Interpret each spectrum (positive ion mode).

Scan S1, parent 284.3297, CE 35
- very strong, 50-100%: 284.3300 [precursor]
- strong, 15-50%: 60.0814 [C3H10N+]
- medium, 4-15%: 57.0705 [C4H9+]
- weak, 0-4%: 58.0657 [C3H8N+],71.0860 [C5H11+],85.1014 [C6H13+],239.1481
Result: Likely formula C19H42N ([M]+, ion C19H42N+). Class: Organonitrogen compounds. Estimated probability 1.00. RT 89 s.
Candidates for C19H42N [M]+, with the chance of each: cetrimonium, CCCCCCCCCCCCCCCC[N+](C)(C)C (14%); none of these (86%)

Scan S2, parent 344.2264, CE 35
- very strong, 50-100%: 89.0600 [C4H9O2+ (*CCOCCO)],133.0856 [C6H13O3+ (*CCOCCOCCO)]
- strong, 15-50%: 177.1115 [C8H17O4+ (*CCOCCOCCOCCO)],327.2001 [C14H31O8+ (NH3 lost)]
- medium, 4-15%: 130.0859
- weak, 0-4%: 87.0445,221.1374,239.1479
Result: Best structure, with high confidence: heptaethylene glycol, OCCOCCOCCOCCOCCOCCOCCO (C14H30O8, [M+NH4]+). Class: Organooxygen compounds. Estimated probability 0.95. RT 90 s.
Candidates for C14H30O8 [M+NH4]+, with the chance of each: heptaethylene glycol, OCCOCCOCCOCCOCCOCCOCCO (95%); none of these (5%)

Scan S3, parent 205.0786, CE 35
- very strong, 50-100%: 164.0397 [C8H8N2S+•],205.0788 [precursor]
- medium, 4-15%: 163.0319 [C8H7N2S+ (C3H6 lost)]
- weak, 0-4%: 54.9366,81.0242,93.9639,94.0044,140.8288,157.8905
Result: The ion is C11H13N2S+. Estimated probability 0.99. RT 90 s.

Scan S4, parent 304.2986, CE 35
- very strong, 50-100%: 91.0545 [C7H7+],304.2986 [precursor]
- strong, 15-50%: 58.0658 [C3H8N+],212.2366 [C14H30N+ (C7H8 lost)]
- weak, 0-4%: 62.0029,62.0417,62.0465,93.8882,100.8987,129.1380,146.1796,158.0205,185.0450,229.1993,231.7672,251.0184
Result: Benzododecinium, CCCCCCCCCCCC[N+](C)(C)Cc1ccccc1 or a close isomer (C21H38N, [M]+). Class: Benzene and substituted derivatives. Estimated probability 0.96. RT 92 s.
Candidates for C21H38N [M]+, with the chance of each: Benzododecinium, CCCCCCCCCCCC[N+](C)(C)Cc1ccccc1 (96%); none of these (4%)

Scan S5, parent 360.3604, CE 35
- very strong, 50-100%: 360.3608 [precursor]
- strong, 15-50%: 119.0854 [C9H11+]
- medium, 4-15%: 58.0657 [C3H8N+],91.0545 [C7H7+],268.2984
- weak, 0-4%: 240.2676 [C16H34N+]
Result: Likely formula C25H46N ([M]+, ion C25H46N+). Class: Benzene and substituted derivatives. Estimated probability 0.97. RT 98 s.
Candidates for C25H46N [M]+, with the chance of each: (4-ethylphenyl)methyl-dimethyl-tetradecylazanium, CCCCCCCCCCCCCC[N+](C)(C)Cc1ccc(CC)cc1 (49%); Cetalkonium, CCCCCCCCCCCCCCCC[N+](C)(C)Cc1ccccc1 (13%); none of these (38%)

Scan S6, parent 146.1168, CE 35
- very strong, 50-100%: 87.0443 [C4H7O2+ (C3H9N lost)]
- strong, 15-50%: 146.1169 [precursor]
- medium, 4-15%: 60.0814 [C3H10N+ (C4H6O2 lost)]
- weak, 0-4%: 76.9680,94.1148,95.9663,130.9623
Result: The ion is C7H16NO2+. Estimated probability 0.99. RT 98 s.

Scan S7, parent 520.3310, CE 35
- very strong, 50-100%: 89.0600 [C4H9O2+],133.0856 [C6H13O3+]
- strong, 15-50%: 177.1115 [C8H17O4+],503.3055 [C22H47O12+ (NH3 lost)]
- medium, 4-15%: 87.0444 [C4H7O2+],91.8634,130.0858,221.1378 [C10H21O5+]
- weak, 0-4%: 69.0891,73.0653,81.0078,81.0653,91.8604,118.8795,129.8612,136.9857,197.2128,300.7225,440.4853
Result: The ion is C22H50NO12+. Class: Organooxygen compounds. Estimated probability 0.98. RT 101 s.

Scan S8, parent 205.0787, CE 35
- very strong, 50-100%: 164.0397 [C8H8N2S+•]
- strong, 15-50%: 205.0788 [precursor]
- medium, 4-15%: 163.0319 [C8H7N2S+ (C3H6 lost)]
- weak, 0-4%: 165.0477
Result: The ion is C11H13N2S+. Estimated probability 0.99. RT 101 s.

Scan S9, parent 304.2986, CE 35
- very strong, 50-100%: 304.2987 [precursor]
- strong, 15-50%: 91.0545 [C7H7+],212.2366 [C14H30N+ (C7H8 lost)]
- medium, 4-15%: 58.0658 [C3H8N+]
- weak, 0-4%: 91.8616,136.1116
Result: Benzododecinium, CCCCCCCCCCCC[N+](C)(C)Cc1ccccc1 or a close isomer (C21H38N, [M]+). Class: Benzene and substituted derivatives. Estimated probability 0.97. RT 103 s.
Candidates for C21H38N [M]+, with the chance of each: Benzododecinium, CCCCCCCCCCCC[N+](C)(C)Cc1ccccc1 (97%); none of these (3%)

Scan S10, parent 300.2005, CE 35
- very strong, 50-100%: 89.0600 [C4H9O2+ (*CCOCCO)],283.1743 [C12H27O7+ (NH3 lost)]
- strong, 15-50%: 133.0856 [C6H13O3+ (*CCOCCOCCO)],177.1118
- medium, 4-15%: 60.0815,69.0704 [C5H9+],76.0127,83.0858 [C6H11+],91.8616,91.8642,94.0733,97.1015 [C7H13+],130.0860,163.9390,196.1642
- weak, 0-4%: 54.9451,71.9540,75.8867,93.9455
Result: Best structure, with high confidence: Hexaethylene glycol, OCCOCCOCCOCCOCCOCCO (C12H26O7, [M+NH4]+). Class: Organooxygen compounds. Estimated probability 0.90. RT 105 s.
Candidates for C12H26O7 [M+NH4]+, with the chance of each: Hexaethylene glycol, OCCOCCOCCOCCOCCOCCO (90%); none of these (10%)

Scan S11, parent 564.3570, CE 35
- very strong, 50-100%: 89.0600 [C4H9O2+ (*CCOCCO)]
- strong, 15-50%: 133.0855 [C6H13O3+ (*CCOCCOCCO)]
- medium, 4-15%: 87.0444 [C4H7O2+],128.0432,130.0860,131.0695 [C6H11O3+],177.1116 [C8H17O4+ (*CCOCCOCCOCCO)],221.1370,371.7253,444.0113,547.3299
- weak, 0-4%: 55.0618,62.0418,72.8873,74.9462,126.8920,151.8828,158.8367,324.1969,324.2184,423.9505,451.0433,470.0493
Result: Best structure, with high confidence: dodecaethylene glycol, OCCOCCOCCOCCOCCOCCOCCOCCOCCOCCOCCOCCO (C24H50O13, [M+NH4]+). Class: Organooxygen compounds. Estimated probability 0.94. RT 106 s.
Candidates for C24H50O13 [M+NH4]+, with the chance of each: dodecaethylene glycol, OCCOCCOCCOCCOCCOCCOCCOCCOCCOCCOCCOCCO (94%); none of these (6%)

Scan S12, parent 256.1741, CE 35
- very strong, 50-100%: 89.0600 [C4H9O2+],239.1478 [C10H23O6+ (NH3 lost)]
- strong, 15-50%: 60.0814,71.0860 [C5H11+],133.0855 [C6H13O3+]
- medium, 4-15%: 57.0704 [C4H9+],58.0658,81.0425,89.8918,91.8619,94.0872,117.9722,194.2139,247.7292,248.1904
Result: The ion is C10H26NO6+. Estimated probability 0.99. RT 107 s.

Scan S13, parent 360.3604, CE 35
- very strong, 50-100%: 91.0545 [C7H7+],119.0854 [C9H11+],360.3610 [precursor]
- strong, 15-50%: 58.0658 [C3H8N+],268.2987 [C18H38N+ (C7H8 lost)]
- medium, 4-15%: 240.2673
- weak, 0-4%: 87.0443,91.8618,117.0698
Result: Likely formula C25H46N ([M]+, ion C25H46N+). Class: Benzene and substituted derivatives. Estimated probability 0.97. RT 110 s.
Candidates for C25H46N [M]+, with the chance of each: (4-ethylphenyl)methyl-dimethyl-tetradecylazanium, CCCCCCCCCCCCCC[N+](C)(C)Cc1ccc(CC)cc1 (49%); Cetalkonium, CCCCCCCCCCCCCCCC[N+](C)(C)Cc1ccccc1 (13%); none of these (38%)

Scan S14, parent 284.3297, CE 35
- very strong, 50-100%: 284.3300 [precursor]
- medium, 4-15%: 60.0814 [C3H10N+]
- weak, 0-4%: 57.0705 [C4H9+],58.0658 [C3H8N+],71.0860 [C5H11+],85.1015 [C6H13+]
Result: Likely formula C19H42N ([M]+, ion C19H42N+). Class: Organonitrogen compounds. Estimated probability 1.00. RT 111 s.
Candidates for C19H42N [M]+, with the chance of each: cetrimonium, CCCCCCCCCCCCCCCC[N+](C)(C)C (14%); none of these (86%)

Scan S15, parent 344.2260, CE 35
- very strong, 50-100%: 89.0600 [C4H9O2+ (*CCOCCO)],133.0857 [C6H13O3+ (*CCOCCOCCO)],327.2002 [C14H31O8+ (NH3 lost)]
- strong, 15-50%: 177.1117 [C8H17O4+ (*CCOCCOCCOCCO)]
- medium, 4-15%: 87.0444 [C4H7O2+],91.8620,130.0861
- weak, 0-4%: 54.9665,55.8970,66.8941,80.9311,98.9200,134.0787,150.9064,158.9583,171.1260,195.8601,239.1490,240.1886,248.2136,248.7815,248.9896,283.1745,322.9986,323.0297,324.2157
Result: Best structure, with high confidence: heptaethylene glycol, OCCOCCOCCOCCOCCOCCOCCO (C14H30O8, [M+NH4]+). Class: Organooxygen compounds. Estimated probability 0.93. RT 112 s.
Candidates for C14H30O8 [M+NH4]+, with the chance of each: heptaethylene glycol, OCCOCCOCCOCCOCCOCCOCCO (93%); none of these (7%)

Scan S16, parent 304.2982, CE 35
- very strong, 50-100%: 91.0545 [C7H7+],304.2988 [precursor]
- strong, 15-50%: 58.0658 [C3H8N+],212.2366 [C14H30N+ (C7H8 lost)]
- weak, 0-4%: 91.8621
Result: Benzododecinium, CCCCCCCCCCCC[N+](C)(C)Cc1ccccc1 or a close isomer (C21H38N, [M]+). Class: Benzene and substituted derivatives. Estimated probability 0.97. RT 114 s.
Candidates for C21H38N [M]+, with the chance of each: Benzododecinium, CCCCCCCCCCCC[N+](C)(C)Cc1ccccc1 (97%); none of these (3%)

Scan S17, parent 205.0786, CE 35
- very strong, 50-100%: 164.0397 [C8H8N2S+•],205.0787 [precursor]
- medium, 4-15%: 104.1071,163.0320 [C8H7N2S+ (C3H6 lost)]
Result: The ion is C11H13N2S+. Estimated probability 0.99. RT 116 s.

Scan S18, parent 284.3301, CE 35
- very strong, 50-100%: 284.3300 [precursor]
- medium, 4-15%: 60.0814 [C3H10N+]
- weak, 0-4%: 57.0705 [C4H9+],58.0657 [C3H8N+],71.0860 [C5H11+],85.1015 [C6H13+]
Result: Likely formula C19H42N ([M]+, ion C19H42N+). Class: Organonitrogen compounds. Estimated probability 1.00. RT 122 s.
Candidates for C19H42N [M]+, with the chance of each: cetrimonium, CCCCCCCCCCCCCCCC[N+](C)(C)C (14%); none of these (86%)

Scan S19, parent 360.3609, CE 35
- very strong, 50-100%: 119.0854 [C9H11+],360.3609 [precursor]
- strong, 15-50%: 58.0658 [C3H8N+],91.0545 [C7H7+]
- medium, 4-15%: 240.2679 [C16H34N+],268.2989 [C18H38N+ (C7H8 lost)]
- weak, 0-4%: 51.9796,53.0706,62.0535,86.8792,110.1428,132.9064,186.0774,195.9500,260.7529,319.0214,324.1003,324.2214
Result: Likely formula C25H46N ([M]+, ion C25H46N+). Class: Benzene and substituted derivatives. Estimated probability 0.96. RT 122 s.
Candidates for C25H46N [M]+, with the chance of each: (4-ethylphenyl)methyl-dimethyl-tetradecylazanium, CCCCCCCCCCCCCC[N+](C)(C)Cc1ccc(CC)cc1 (49%); Cetalkonium, CCCCCCCCCCCCCCCC[N+](C)(C)Cc1ccccc1 (13%); none of these (38%)

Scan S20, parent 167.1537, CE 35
- very strong, 50-100%: 167.1537 [precursor]
- weak, 0-4%: 91.8625,98.0964 [C6H12N+ (C4H7N lost)],126.1273 [C8H16N+ (C2H3N lost)],139.1223 [C8H15N2+ (C2H4 lost)]
Result: The ion is C10H19N2+. Estimated probability 0.98. RT 123 s.

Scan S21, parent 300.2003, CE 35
- very strong, 50-100%: 89.0600 [C4H9O2+ (*CCOCCO)],133.0855 [C6H13O3+ (*CCOCCOCCO)],283.1739
- strong, 15-50%: 177.1113
- medium, 4-15%: 60.0813,69.0704 [C5H9+],78.9150,87.0677,93.9580,93.9619,94.0121,94.0345,94.0641,110.0626,130.0858,146.0140,239.1483 [C10H23O6+ (*OCCOCCOCCOCCOCCO)],247.7654,248.1017,268.2628
Result: Best structure, with high confidence: Hexaethylene glycol, OCCOCCOCCOCCOCCOCCO (C12H26O7, [M+NH4]+). Class: Organooxygen compounds. Estimated probability 0.90. RT 123 s.
Candidates for C12H26O7 [M+NH4]+, with the chance of each: Hexaethylene glycol, OCCOCCOCCOCCOCCOCCO (90%); none of these (10%)

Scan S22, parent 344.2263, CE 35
- very strong, 50-100%: 89.0600 [C4H9O2+ (*CCOCCO)],133.0857 [C6H13O3+ (*CCOCCOCCO)],327.2005 [C14H31O8+ (NH3 lost)]
- strong, 15-50%: 91.8638,177.1119 [C8H17O4+ (*CCOCCOCCOCCO)]
- medium, 4-15%: 54.9687,55.0499,80.9979 [C4HO2+],87.0443 [C4H7O2+],91.8609,130.0862,154.8280,205.1334,248.2163,324.3904
Result: Best structure, with high confidence: heptaethylene glycol, OCCOCCOCCOCCOCCOCCOCCO (C14H30O8, [M+NH4]+). Class: Organooxygen compounds. Estimated probability 0.92. RT 124 s.
Candidates for C14H30O8 [M+NH4]+, with the chance of each: heptaethylene glycol, OCCOCCOCCOCCOCCOCCOCCO (92%); none of these (8%)

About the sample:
Acquired on: Thermo Q Exactive Orbitrap
Run details: method: HILIC, positive ion mode; run type: pooled QC; chromatography: HILIC; Thermo Accucore Amide HILIC (150 x 2.1mm, 2.6um); material: Eye tissue; sample source: Tectum
Title: Metabolomic analysis of Axon Regeneration in Xenopus laevis Tectum
Accession: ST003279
